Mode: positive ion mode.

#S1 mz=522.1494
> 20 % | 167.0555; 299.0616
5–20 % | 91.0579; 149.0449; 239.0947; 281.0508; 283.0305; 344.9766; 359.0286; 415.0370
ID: No annotation. RT 9.3 min.

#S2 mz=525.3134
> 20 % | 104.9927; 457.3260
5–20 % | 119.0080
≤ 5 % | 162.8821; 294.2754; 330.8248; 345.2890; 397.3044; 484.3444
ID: No annotation. RT 9.0 min.

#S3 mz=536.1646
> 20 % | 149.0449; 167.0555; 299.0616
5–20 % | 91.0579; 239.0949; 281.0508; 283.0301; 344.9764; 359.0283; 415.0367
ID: Unassigned. RT 9.5 min.

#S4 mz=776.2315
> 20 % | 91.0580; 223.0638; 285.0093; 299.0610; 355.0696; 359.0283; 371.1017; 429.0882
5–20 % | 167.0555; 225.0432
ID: Unassigned. RT 9.0 min.

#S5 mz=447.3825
> 20 % | 83.0861 [C6H11+]; 85.1018 [C6H13+]; 97.1017 [C7H13+]; 111.1172 [C8H15+]; 139.0752 [C8H11O2+]; 165.0912 [C10H13O2+]; 181.0858 [C10H13O3+]; 429.3731 [C29H49O2+]; 447.3847 [C29H51O3+ precursor]
5–20 % | 153.0913 [C9H13O2+]
ID: The ion is C29H51O3+. Class: Prenol lipids. RT 9.4 min.

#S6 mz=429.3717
> 20 % | 165.0910 [C10H13O2+]; 429.3728 [C29H49O2+ precursor]
5–20 % | 149.0961 [C10H13O+]; 163.1117 [C11H15O+]; 175.1119 [C12H15O+]; 177.0912 [C11H13O2+]; 191.1066 [C12H15O2+]; 205.1221 [C13H17O2+]; 219.1381 [C14H19O2+]
≤ 5 % | 85.1018 [C6H13+]
ID: The ion is C29H49O2+. Class: Prenol lipids. RT 9.5 min.

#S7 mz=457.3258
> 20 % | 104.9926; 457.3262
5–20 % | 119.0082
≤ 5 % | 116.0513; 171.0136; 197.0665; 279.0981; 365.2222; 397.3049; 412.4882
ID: Unassigned. RT 9.0 min.

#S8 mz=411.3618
> 20 % | 83.0861 [C6H11+]; 97.0654 [C6H9O+]; 109.0653 [C7H9O+]; 411.3622 [C29H47O+ precursor]
5–20 % | 81.0705 [C6H9+]; 97.1018 [C7H13+]
≤ 5 % | 127.0851; 128.1232
ID: The ion is C29H47O+. Class: Steroids and steroid derivatives. RT 9.3 min.

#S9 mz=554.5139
> 20 % | 252.2682 [C17H34N+]; 264.2685 [C18H34N+]
5–20 % | 282.2785 [C18H36NO+]; 506.4924 [C33H64NO2+]; 518.4930 [C34H64NO2+]; 536.5010
≤ 5 % | 81.0706; 82.0659; 95.0860; 272.2584
ID: Ion C34H68NO4+, likely [M+H]+ of C34H67NO4; structure open. Class: Sphingolipids. RT 9.2 min.

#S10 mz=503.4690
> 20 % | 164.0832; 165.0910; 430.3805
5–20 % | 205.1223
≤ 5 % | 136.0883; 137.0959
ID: Unknown. RT 9.4 min.

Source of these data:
Species: Mus musculus
Acquired on: Q Exactive
Study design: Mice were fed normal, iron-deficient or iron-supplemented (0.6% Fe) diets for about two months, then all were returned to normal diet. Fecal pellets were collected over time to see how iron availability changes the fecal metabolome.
Sample metadata: time: day 33; treatment: iron-deficient diet; extract: methanol-water (4:1); health: healthy; material: feces; method: C18 reverse phase, ESI positive, Q Exactive, microflow
Data set: 09182020 Mouse diet study microflow
Keywords: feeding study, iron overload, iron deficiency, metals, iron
